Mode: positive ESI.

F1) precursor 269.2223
269.2222;999 (precursor), 252.1956;108 (C15H26NO2+ (loss of NH3)), 251.2117;874 (C15H27N2O+ (loss of H2O)), 233.9673;42, 196.1693;65 (C12H22NO+ (loss of C3H7NO)), 184.1695;62 (C11H22NO+ (loss of C4H7NO)), 181.0836;63, 165.0909;68, 123.0803;85, 123.0415;55.
Annotation?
Ion formula C15H29N2O2+; adduct and structure open. It comes off at 4.0 min.

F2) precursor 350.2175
131.0702;284 (C6H11O3+), 123.0804;585, 115.0753;424 (C6H11O2+), 113.0597;423 (C6H9O2+), 111.0804;305 (C7H11O+), 109.0648;304 (C7H9O+), 101.0597;568 (C5H9O2+), 99.0441;463 (C5H7O2+), 97.0648;999 (C6H9O+), 95.0855;233 (C7H11+).
Best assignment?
Likely formula C16H28O7 ([M+NH4]+, ion C16H32NO7+). It comes off at 4.1 min.

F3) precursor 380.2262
131.0704;189 (C6H11O3+), 123.0804;457, 121.1013;107, 115.0754;264 (C6H11O2+), 113.0597;293 (C6H9O2+), 111.0806;253 (C7H11O+), 101.0598;352 (C5H9O2+), 99.0441;459 (C5H7O2+), 97.0648;999 (C6H9O+), 95.0855;204 (C7H11+).
Annotation?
Likely formula C17H30O8 ([M+NH4]+, ion C17H34NO8+). It comes off at 4.1 min.

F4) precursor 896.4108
431.1912;46 (C20H31O10+), 345.1547;123 (C16H25O8+), 327.1439;43 (C16H23O7+), 277.1283;27, 259.1177;129 (C12H19O6+), 241.1071;162 (C12H17O5+), 191.0913;31, 173.0808;102 (C8H13O4+), 155.0703;999 (C8H11O3+), 87.0441;109 (C4H7O2+).
What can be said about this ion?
Likely formula C40H62O21 ([M+NH4]+, ion C40H66NO21+). Class: Carboxylic acids and derivatives. It comes off at 4.1 min.
Candidates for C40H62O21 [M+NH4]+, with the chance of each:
- 0.55 CC(O)CC(=O)OC(C)CC(=O)OC(C)CC(=O)OC(C)CC(=O)OC(C)CC(=O)OC(C)CC(=O)OC(C)CC(=O)OC(C)CC(=O)OC(C)CC(=O)OC(C)CC(=O)O
- 0.45 something else

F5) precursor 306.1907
123.0804;40, 115.0753;31, 113.0597;999 (C6H9O2+), 111.0804;135 (C7H11O+), 101.0597;158 (C5H9O2+), 99.0441;68 (C5H7O2+), 98.0362;40, 97.0648;271 (C6H9O+), 95.0492;54 (C6H7O+), 79.0544;48 (C6H7+).
Annotation?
Ion formula C14H28NO6+; adduct and structure open. It comes off at 4.3 min.

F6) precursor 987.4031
987.4034;568 (precursor), 625.2462;92 (C28H42NaO14+), 539.2098;163, 453.1729;253 (C20H30NaO10+), 385.1462;86 (C16H26NaO9+), 367.1360;494 (C16H24NaO8+), 299.1101;121 (C12H20NaO7+), 281.0995;999 (C12H18NaO6+), 213.0733;110 (C8H14NaO5+), 195.0627;623 (C8H12NaO4+).
What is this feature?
Likely formula C44H68O23 ([M+Na]+, ion C44H68NaO23+). Class: Carboxylic acids and derivatives. It comes off at 4.4 min.
Candidates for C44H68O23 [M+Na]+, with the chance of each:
- 0.22 CC(O)CC(=O)OC(C)CC(=O)OC(C)CC(=O)OC(C)CC(=O)OC(C)CC(=O)OC(C)CC(=O)OC(C)CC(=O)OC(C)CC(=O)OC(C)CC(=O)OC(C)CC(=O)OC(C)CC(=O)O (in silico)
- 0.78 something else

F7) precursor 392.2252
169.0858;218 (C9H13O3+), 123.0804;400, 115.0753;375 (C6H11O2+), 113.0596;724 (C6H9O2+), 111.0804;269 (C7H11O+), 109.0648;351 (C7H9O+), 101.0597;446 (C5H9O2+), 99.0440;532 (C5H7O2+), 97.0648;999 (C6H9O+), 95.0854;206 (C7H11+).
Annotation?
Best formula C22H33NO3S as [M+H]+; not identified further. It comes off at 4.5 min.

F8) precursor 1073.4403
1073.4402;341 (precursor), 625.2466;83, 539.2096;132, 453.1728;253 (C20H30NaO10+), 385.1470;70 (C16H26NaO9+), 367.1362;480 (C16H24NaO8+), 299.1100;112 (C12H20NaO7+), 281.0995;999 (C12H18NaO6+), 213.0732;93 (C8H14NaO5+), 195.0627;614 (C8H12NaO4+).
What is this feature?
Likely formula C48H74O25 ([M+Na]+, ion C48H74NaO25+). Class: Carboxylic acids and derivatives. It comes off at 4.6 min.
Candidates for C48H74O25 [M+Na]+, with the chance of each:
- 0.22 CC(O)CC(=O)OC(C)CC(=O)OC(C)CC(=O)OC(C)CC(=O)OC(C)CC(=O)OC(C)CC(=O)OC(C)CC(=O)OC(C)CC(=O)OC(C)CC(=O)OC(C)CC(=O)OC(C)CC(=O)OC(C)CC(=O)O (in silico)
- 0.78 something else

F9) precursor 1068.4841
431.1911;38, 345.1543;111 (C16H25O8+), 327.1438;51 (C16H23O7+), 259.1175;116 (C12H19O6+), 241.1069;173 (C12H17O5+), 173.0807;81 (C8H13O4+), 155.0701;999 (C8H11O3+), 87.0441;96 (C4H7O2+).
Annotation?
Likely formula C48H74O25 ([M+NH4]+, ion C48H78NO25+). Class: Carboxylic acids and derivatives. It comes off at 4.6 min.
Candidates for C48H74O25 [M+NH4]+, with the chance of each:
- 0.21 CC(O)CC(=O)OC(C)CC(=O)OC(C)CC(=O)OC(C)CC(=O)OC(C)CC(=O)OC(C)CC(=O)OC(C)CC(=O)OC(C)CC(=O)OC(C)CC(=O)OC(C)CC(=O)OC(C)CC(=O)OC(C)CC(=O)O (in silico)
- 0.79 something else

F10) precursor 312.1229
312.1226;374 (precursor), 293.9340;25, 284.0917;999 (C16H14NO4+ (loss of C2H4)), 266.0811;978 (C16H12NO3+ (loss of C2H6O)), 240.1018;39, 210.0912;77 (C14H12NO+).
Best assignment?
Ion formula C18H18NO4+; adduct and structure open. It comes off at 4.8 min.

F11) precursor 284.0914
284.0917;999 (precursor), 266.0812;239 (C16H12NO3+ (loss of H2O)), 239.1490;29, 228.1018;28 (C14H14NO2+ (loss of C2O2)), 200.1067;19 (C13H14NO+ (loss of C3O3)), 133.0859;22, 124.0837;21, 123.0803;34, 111.0440;26 (C6H7O2+), 89.0597;41.
Best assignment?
Tentative composition C16H14NO4+. It comes off at 4.8 min.

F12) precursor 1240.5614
431.1909;43 (C20H31O10+), 345.1543;100 (C16H25O8+), 327.1449;53 (C16H23O7+), 259.1179;113 (C12H19O6+), 241.1071;179 (C12H17O5+), 173.0806;65 (C8H13O4+), 155.0702;999 (C8H11O3+), 89.0595;44 (C4H9O2+), 87.0441;105 (C4H7O2+).
Best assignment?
Likely formula C56H86O29 ([M+NH4]+, ion C56H90NO29+). Class: Carboxylic acids and derivatives. It comes off at 5.0 min.
Candidates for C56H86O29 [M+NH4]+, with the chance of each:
- 0.21 CC(O)CC(=O)OC(C)CC(=O)OC(C)CC(=O)OC(C)CC(=O)OC(C)CC(=O)OC(C)CC(=O)OC(C)CC(=O)OC(C)CC(=O)OC(C)CC(=O)OC(C)CC(=O)OC(C)CC(=O)OC(C)CC(=O)OC(C)CC(=O)OC(C)CC(=O)O (in silico)
- 0.79 something else

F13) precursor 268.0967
268.0968;999 (precursor), 240.1004;11, 212.1069;146 (C14H14NO+ (loss of C2O2)), 184.1119;49 (C13H14N+ (loss of C3O3)), 170.0894;6, 124.0836;13, 123.0804;16, 122.1045;6, 97.0649;5.
Annotation?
Ion formula C16H14NO3+; adduct and structure open. Class: Coumarins and derivatives. It comes off at 5.5 min.

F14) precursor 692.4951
341.2684;123 (C20H37O4+), 336.1205;221 (C17H20O7+•), 171.1379;881 (C10H19O2+), 153.1273;999 (C10H17O+), 135.1167;299 (C10H15+), 107.0856;53 (C8H11+), 99.0441;56 (C5H7O2+), 97.0648;141 (C6H9O+), 95.0854;67 (C7H11+), 85.0285;74 (C4H5O2+).
What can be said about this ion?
Likely formula C36H66O11 ([M+NH4]+, ion C36H70NO11+). It comes off at 5.6 min.
Candidates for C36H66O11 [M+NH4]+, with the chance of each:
- 0.15 CCCCCCCC(CC(=O)O)OC(=O)CC(CCCCCCC)OC(=O)CC(CCCCCCC)OC1OC(C)C(O)C(O)C1O (in silico)
- 0.85 something else

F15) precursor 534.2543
241.1069;146 (C12H17O5+), 155.0702;999 (C8H11O3+), 123.0804;286, 113.0596;226 (C6H9O2+), 111.0804;150 (C7H11O+), 101.0597;112 (C5H9O2+), 99.0440;357 (C5H7O2+), 97.0648;434 (C6H9O+), 95.0855;146 (C7H11+), 87.0441;99 (C4H7O2+).
Annotation?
Ion formula C24H40NO12+; adduct and structure open. It comes off at 5.7 min.

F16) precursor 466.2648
200.2373;182 (C13H30N+), 123.0804;451, 115.0754;323 (C6H11O2+), 113.0597;530 (C6H9O2+), 111.0804;295 (C7H11O+), 109.0648;340 (C7H9O+), 101.0597;410 (C5H9O2+), 99.0440;663 (C5H7O2+), 97.0648;999 (C6H9O+), 95.0855;259 (C7H11+).
What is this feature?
Likely formula C21H36O10 ([M+NH4]+, ion C21H40NO10+). It comes off at 5.9 min.

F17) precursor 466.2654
169.0859;213 (C9H13O3+), 123.0803;494, 115.0753;337 (C6H11O2+), 113.0597;470 (C6H9O2+), 111.0804;250 (C7H11O+), 109.0648;331 (C7H9O+), 101.0597;393 (C5H9O2+), 99.0440;582 (C5H7O2+), 97.0648;999 (C6H9O+), 95.0855;272 (C7H11+).
Identity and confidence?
Likely formula C21H36O10 ([M+NH4]+, ion C21H40NO10+). It comes off at 6.3 min.

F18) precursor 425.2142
425.2158;976 (precursor), 295.1510;370 (C14H24NaO5+), 237.1098;434 (C11H18NaO4+), 209.0783;221 (C9H14NaO4+), 195.0993;184 (C9H16NaO3+), 193.0834;205 (C9H14NaO3+), 181.0835;371 (C8H14NaO3+), 179.0679;193 (C8H12NaO3+), 137.0573;387 (C6H10NaO2+), 123.0416;999.
Annotation?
Likely formula C20H34O8 ([M+Na]+, ion C20H34NaO8+). It comes off at 6.6 min.

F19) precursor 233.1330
233.1327;999 (precursor), 218.1089;130 (C17H14+•), 205.1014;101 (C16H13+ (loss of C2H4)), 204.0932;50 (C16H12+•), 191.0853;118 (C15H11+ (loss of C3H6)), 178.0777;31, 155.0855;70 (C12H11+ (loss of C6H6)), 117.0698;129 (C9H9+), 105.0698;185 (C8H9+), 91.0542;345 (C7H7+).
Best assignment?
Ion formula C18H17+; adduct and structure open. It comes off at 6.7 min.

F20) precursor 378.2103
337.1624;265, 337.1243;279, 123.0803;429, 115.0753;320 (C6H11O2+), 113.0596;351 (C6H9O2+), 111.0804;420 (C7H11O+), 101.0597;348 (C5H9O2+), 99.0440;637 (C5H7O2+), 97.0648;999 (C6H9O+), 95.0855;215 (C7H11+).
Best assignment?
Ion formula C17H32NO8+; adduct and structure open. It comes off at 6.9 min.
Candidates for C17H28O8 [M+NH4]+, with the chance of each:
- 0.25 C(OCC(COCC1CO1)(COCC1CO1)COCC1CO1)C1CO1
- 0.75 something else

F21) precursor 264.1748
264.1747;999 (precursor), 233.1324;859 (C18H17+ (loss of CH5N)), 223.0941;69, 218.1090;107 (C17H14+•), 205.1011;106 (C16H13+ (*C=C1c2ccccc2CCc2ccccc21)), 191.0854;243 (C15H11+ (loss of C4H11N)), 155.0855;152 (C12H11+), 117.0698;435 (C9H9+), 105.0698;474 (C8H9+), 91.0542;567 (C7H7+ benzyl/tropylium).
What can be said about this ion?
Level 2: Nortriptyline | C19H21N | [M+H]+ | CNCCC=C1c2ccccc2CCc2ccccc21 Isomers are not excluded. Compound class: Benzenoids / Dibenzocycloheptenes. It comes off at 7.0 min.

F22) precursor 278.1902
278.1899;999 (precursor), 233.1323;369 (C18H17+ (loss of C2H7N)), 218.1089;59 (C17H14+•), 205.1010;52 (C16H13+ (*C=C1c2ccccc2CCc2ccccc21)), 191.0853;124 (C15H11+ (loss of C5H13N)), 155.0854;65 (C12H11+), 117.0697;210 (C9H9+), 105.0698;219 (C8H9+), 91.0541;269 (C7H7+ benzyl/tropylium), 84.0808;61 (C5H10N+).
What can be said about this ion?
Level 2: Amitriptyline | C20H23N | [M+H]+ | CN(C)CCC=C1c2ccccc2CCc2ccccc21. Class: Benzenoids / Dibenzocycloheptenes. It comes off at 7.1 min.

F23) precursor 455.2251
455.2255;999 (precursor), 295.1524;180 (C14H24NaO5+), 267.1205;313 (C12H20NaO5+), 237.1098;221 (C11H18NaO4+), 209.0784;627 (C9H14NaO4+), 195.0994;175 (C9H16NaO3+), 193.0836;319 (C9H14NaO3+), 181.0835;280 (C8H14NaO3+), 137.0573;248 (C6H10NaO2+), 123.0416;818.
Annotation?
Likely formula C21H36O9 ([M+Na]+, ion C21H36NaO9+). It comes off at 7.1 min.

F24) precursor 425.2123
425.2146;999 (precursor), 295.1510;330 (C14H24NaO5+), 237.1096;374 (C11H18NaO4+), 209.0780;162 (C9H14NaO4+), 195.0990;155 (C9H16NaO3+), 193.0835;185 (C9H14NaO3+), 181.0834;357 (C8H14NaO3+), 179.0678;160 (C8H12NaO3+), 137.0572;330 (C6H10NaO2+), 123.0415;848.
Identity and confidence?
Likely formula C20H34O8 ([M+Na]+, ion C20H34NaO8+). It comes off at 7.4 min.

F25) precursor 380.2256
131.0703;277 (C6H11O3+), 123.0803;503, 115.0756;404 (C6H11O2+), 113.0598;469 (C6H9O2+), 111.0801;323 (C7H11O+), 101.0597;560 (C5H9O2+), 99.0441;705 (C5H7O2+), 97.0648;999 (C6H9O+), 95.0855;319 (C7H11+), 95.0492;233 (C6H7O+).
What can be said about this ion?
Level 4: C21H33NO3S | [M+H]+. It comes off at 8.1 min.

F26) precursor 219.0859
219.0845;37 (precursor), 133.0495;31, 115.0389;134 (C5H7O3+), 111.0076;38, 97.0284;91 (C5H5O2+), 87.0441;110 (C4H7O2+), 85.0285;999 (C4H5O2+).
Annotation?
Ion formula C9H15O6+; adduct and structure open. It comes off at 8.1 min.

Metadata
Mass spectrometer: Q Exactive
Sample metadata: method: C18 reverse phase, Q Exactive, positive ESI; run type: pooled QC
Project: Lab ETNP 2017 and 2018
Keywords: DOM, marine metabolomes
